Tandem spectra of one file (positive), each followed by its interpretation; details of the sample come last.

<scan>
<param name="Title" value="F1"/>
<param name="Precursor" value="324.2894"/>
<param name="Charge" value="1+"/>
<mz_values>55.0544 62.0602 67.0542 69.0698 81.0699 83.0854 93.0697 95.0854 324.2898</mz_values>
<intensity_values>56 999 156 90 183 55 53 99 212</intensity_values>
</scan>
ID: Lipid NAE 18:2 (C20H37NO2, [M+H]+); chains and positions are not fixed. It comes off at 8.0 min.
Peak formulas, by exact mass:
- 324.2898: C20H38NO2+ (precursor)
- 95.0854: C7H11+
- 93.0697: C7H9+
- 83.0854: C6H11+
- 81.0699: C6H9+
- 69.0698: C5H9+
- 67.0542: C5H7+
- 62.0602: C2H8NO+
- 55.0544: C4H7+

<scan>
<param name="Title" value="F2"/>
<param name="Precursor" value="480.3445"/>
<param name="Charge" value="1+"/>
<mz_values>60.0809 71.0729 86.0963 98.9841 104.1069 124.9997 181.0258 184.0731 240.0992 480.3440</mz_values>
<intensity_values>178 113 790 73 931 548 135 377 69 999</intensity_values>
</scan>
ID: The ion is C24H51NO6P+. Class: Glycerophospholipids. It comes off at 8.0 min.
Peak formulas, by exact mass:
- 480.3440: C24H51NO6P+ (precursor)
- 240.0992: C8H19NO5P+
- 184.0731: C5H15NO4P+
- 181.0258: C5H10O5P+
- 124.9997: C2H6O4P+
- 104.1069: C5H14NO+
- 98.9841: H4O4P+
- 86.0963: C5H12N+
- 60.0809: C3H10N+

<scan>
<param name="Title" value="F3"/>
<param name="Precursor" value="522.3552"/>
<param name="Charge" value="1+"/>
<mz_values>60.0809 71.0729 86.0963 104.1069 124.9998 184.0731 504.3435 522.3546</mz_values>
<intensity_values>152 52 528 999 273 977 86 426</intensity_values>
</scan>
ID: lysophosphatidylcholine; LPC 18:1; C26H52NO7P; [M+H]+. Double-bond position and branching are not determined. It comes off at 8.0 min.
Peak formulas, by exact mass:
- 522.3546: C26H53NO7P+ (precursor)
- 504.3435: C26H51NO6P+ (loss of H2O)
- 184.0731: C5H15NO4P+
- 124.9998: C2H6O4P+
- 104.1069: C5H14NO+
- 86.0963: C5H12N+
- 60.0809: C3H10N+

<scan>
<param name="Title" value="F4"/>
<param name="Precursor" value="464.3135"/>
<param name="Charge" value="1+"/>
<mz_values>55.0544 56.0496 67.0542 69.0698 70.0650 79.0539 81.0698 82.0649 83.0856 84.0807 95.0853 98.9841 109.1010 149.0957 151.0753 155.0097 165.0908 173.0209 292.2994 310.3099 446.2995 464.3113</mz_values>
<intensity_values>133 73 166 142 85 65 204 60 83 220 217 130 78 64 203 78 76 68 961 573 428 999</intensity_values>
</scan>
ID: C23H47NO6P+; most likely C23H46NO6P as [M+H]+. No structure assigned. It comes off at 8.0 min.
Structure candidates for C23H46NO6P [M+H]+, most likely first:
- CCCCCC=CCC=CCCCCCCCCNCCOP(=O)(O)OCC(O)CO (in silico), p=0.13
- not listed, p=0.87
Peak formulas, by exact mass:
- 464.3113: C23H47NO6P+ (precursor)
- 310.3099: C20H40NO+ (loss of C3H7O5P)
- 292.2994: C20H38N+ (loss of C3H9O6P)
- 173.0209: C3H10O6P+
- 165.0908: C10H13O2+
- 155.0097: C3H8O5P+
- 151.0753: C9H11O2+
- 149.0957: C10H13O+
- 109.1010: C8H13+
- 98.9841: H4O4P+
- 95.0853: C7H11+
- 84.0807: C5H10N+
- 83.0856: C6H11+
- 82.0649: C5H8N+
- 81.0698: C6H9+
- 79.0539: C6H7+
- 70.0650: C4H8N+
- 69.0698: C5H9+
- 67.0542: C5H7+
- 56.0496: C3H6N+
- 55.0544: C4H7+

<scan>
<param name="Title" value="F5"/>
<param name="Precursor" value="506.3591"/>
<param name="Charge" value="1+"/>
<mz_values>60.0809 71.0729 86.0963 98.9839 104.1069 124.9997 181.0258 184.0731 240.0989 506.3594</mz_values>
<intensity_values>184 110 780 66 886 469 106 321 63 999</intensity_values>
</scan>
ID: C26H53NO6P+; most likely C26H52NO6P as [M+H]+. No structure assigned. Class: Glycerophospholipids. It comes off at 8.1 min.
Peak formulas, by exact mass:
- 506.3594: C26H53NO6P+ (precursor)
- 240.0989: C8H19NO5P+
- 184.0731: C5H15NO4P+
- 181.0258: C5H10O5P+
- 124.9997: C2H6O4P+
- 104.1069: C5H14NO+
- 98.9839: H4O4P+
- 86.0963: C5H12N+
- 60.0809: C3H10N+

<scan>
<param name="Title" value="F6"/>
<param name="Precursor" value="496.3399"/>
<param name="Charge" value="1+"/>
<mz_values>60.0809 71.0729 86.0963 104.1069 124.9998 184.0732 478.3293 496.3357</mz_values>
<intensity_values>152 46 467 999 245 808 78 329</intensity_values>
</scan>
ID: LPC 16:0, C24H50NO7P, [M+H]+; lysophosphatidylcholine by its class-specific fragments. It comes off at 8.1 min.
Peak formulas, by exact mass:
- 496.3357: C24H51NO7P+ (precursor)
- 478.3293: C24H49NO6P+ (loss of H2O)
- 184.0732: C5H15NO4P+
- 124.9998: C2H6O4P+
- 104.1069: C5H14NO+
- 86.0963: C5H12N+
- 60.0809: C3H10N+

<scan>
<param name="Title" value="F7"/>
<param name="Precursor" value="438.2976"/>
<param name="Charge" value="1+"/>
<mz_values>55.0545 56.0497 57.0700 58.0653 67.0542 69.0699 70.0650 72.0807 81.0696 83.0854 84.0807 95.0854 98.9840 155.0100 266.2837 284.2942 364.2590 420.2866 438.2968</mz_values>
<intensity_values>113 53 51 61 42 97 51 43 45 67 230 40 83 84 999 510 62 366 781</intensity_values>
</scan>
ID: Level 3: C21H44NO6P | [M+H]+ | LPE O-16:1 or isomer. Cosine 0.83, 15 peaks. It comes off at 8.1 min.
Peak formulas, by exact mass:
- 438.2968: C21H45NO6P+ (precursor)
- 420.2866: C21H43NO5P+ (loss of H2O)
- 284.2942: C18H38NO+ (loss of C3H7O5P)
- 266.2837: C18H36N+ (loss of C3H9O6P)
- 155.0100: C3H8O5P+
- 98.9840: H4O4P+
- 95.0854: C7H11+
- 84.0807: C5H10N+
- 83.0854: C6H11+
- 81.0696: C6H9+

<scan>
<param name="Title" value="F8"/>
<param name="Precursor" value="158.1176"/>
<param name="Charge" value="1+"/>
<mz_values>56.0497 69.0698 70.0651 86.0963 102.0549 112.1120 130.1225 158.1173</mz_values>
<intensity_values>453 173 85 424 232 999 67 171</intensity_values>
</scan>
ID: C8H16NO2+; most likely C8H15NO2 as [M+H]+. No structure assigned. It comes off at 8.1 min.
Structure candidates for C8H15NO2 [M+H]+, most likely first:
- 2-(ethenylamino)-4-methylpentanoic acid, C=CNC(CC(C)C)C(=O)O, p=0.13
- 2-methyl-4-(2-methylpropyl)-1,3-oxazolidin-5-one, CC(C)CC1NC(C)OC1=O, p=0.04
- not listed, p=0.83
Peak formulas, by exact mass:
- 158.1173: C8H16NO2+ (precursor)
- 130.1225: C7H16NO+ (loss of CO)
- 112.1120: C7H14N+ (loss of CH2O2)
- 102.0549: C4H8NO2+ (loss of C4H8)
- 86.0963: C5H12N+ (loss of C3H4O2)
- 70.0651: C4H8N+ (loss of C4H8O2)
- 69.0698: C5H9+ (loss of C3H7NO2)
- 56.0497: C3H6N+ (loss of C5H10O2)

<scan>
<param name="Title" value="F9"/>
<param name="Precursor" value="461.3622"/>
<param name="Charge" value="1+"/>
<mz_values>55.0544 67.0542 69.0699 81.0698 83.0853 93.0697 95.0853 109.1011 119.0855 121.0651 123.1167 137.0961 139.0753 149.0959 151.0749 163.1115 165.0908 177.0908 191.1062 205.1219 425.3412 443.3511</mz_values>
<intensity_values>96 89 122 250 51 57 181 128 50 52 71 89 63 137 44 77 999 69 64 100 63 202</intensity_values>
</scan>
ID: The ion is C29H49O4+. Class: Prenol lipids. It comes off at 8.1 min.
Peak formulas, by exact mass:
- 443.3511: C29H47O3+ (loss of H2O)
- 425.3412: C29H45O2+ (loss of 2 H2O)
- 205.1219: C13H17O2+
- 191.1062: C12H15O2+
- 177.0908: C11H13O2+
- 165.0908: C10H13O2+
- 163.1115: C11H15O+
- 151.0749: C9H11O2+
- 149.0959: C10H13O+
- 139.0753: C8H11O2+
- 137.0961: C9H13O+
- 123.1167: C9H15+
- 121.0651: C8H9O+
- 119.0855: C9H11+
- 109.1011: C8H13+
- 95.0853: C7H11+
- 93.0697: C7H9+
- 83.0853: C6H11+
- 81.0698: C6H9+
- 69.0699: C5H9+
- 67.0542: C5H7+
- 55.0544: C4H7+

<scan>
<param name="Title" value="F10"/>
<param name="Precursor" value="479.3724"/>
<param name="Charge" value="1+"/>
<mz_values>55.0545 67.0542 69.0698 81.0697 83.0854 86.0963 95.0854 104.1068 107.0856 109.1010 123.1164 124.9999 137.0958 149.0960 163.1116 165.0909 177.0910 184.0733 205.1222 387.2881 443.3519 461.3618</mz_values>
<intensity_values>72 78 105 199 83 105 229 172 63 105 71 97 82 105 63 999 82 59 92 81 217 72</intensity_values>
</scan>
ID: Precursor ion composition C29H51O5+; no structure assigned. It comes off at 8.1 min.
Peak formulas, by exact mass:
- 461.3618: C29H49O4+ (loss of H2O)
- 443.3519: C29H47O3+ (loss of 2 H2O)
- 205.1222: C13H17O2+
- 177.0910: C11H13O2+
- 165.0909: C10H13O2+
- 163.1116: C11H15O+
- 149.0960: C10H13O+
- 137.0958: C9H13O+
- 123.1164: C9H15+
- 109.1010: C8H13+
- 107.0856: C8H11+
- 95.0854: C7H11+
- 83.0854: C6H11+
- 81.0697: C6H9+
- 69.0698: C5H9+
- 67.0542: C5H7+
- 55.0545: C4H7+

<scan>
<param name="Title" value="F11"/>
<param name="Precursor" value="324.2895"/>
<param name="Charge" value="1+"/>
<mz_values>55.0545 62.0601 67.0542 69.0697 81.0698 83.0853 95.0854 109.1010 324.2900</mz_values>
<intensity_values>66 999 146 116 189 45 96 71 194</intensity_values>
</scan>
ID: Lipid NAE 18:2 (C20H37NO2, [M+H]+); chains and positions are not fixed. It comes off at 8.1 min.
Peak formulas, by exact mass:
- 324.2900: C20H38NO2+ (precursor)
- 109.1010: C8H13+
- 95.0854: C7H11+
- 83.0853: C6H11+
- 81.0698: C6H9+
- 69.0697: C5H9+
- 67.0542: C5H7+
- 62.0601: C2H8NO+
- 55.0545: C4H7+

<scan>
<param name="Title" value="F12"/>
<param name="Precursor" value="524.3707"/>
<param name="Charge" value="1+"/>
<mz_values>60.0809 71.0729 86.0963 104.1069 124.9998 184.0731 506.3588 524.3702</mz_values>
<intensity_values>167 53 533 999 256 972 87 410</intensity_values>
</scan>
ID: [M+H]+ of LPC 18:0, C26H54NO7P (rule-based lipid annotation). Branching and the place of the chain on the backbone are not determined. It comes off at 8.1 min.
Peak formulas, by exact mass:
- 524.3702: C26H55NO7P+ (precursor)
- 506.3588: C26H53NO6P+ (loss of H2O)
- 184.0731: C5H15NO4P+
- 124.9998: C2H6O4P+
- 104.1069: C5H14NO+
- 86.0963: C5H12N+
- 60.0809: C3H10N+

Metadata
Sample origin: Mus musculus
Instrument: Q Exactive
Project: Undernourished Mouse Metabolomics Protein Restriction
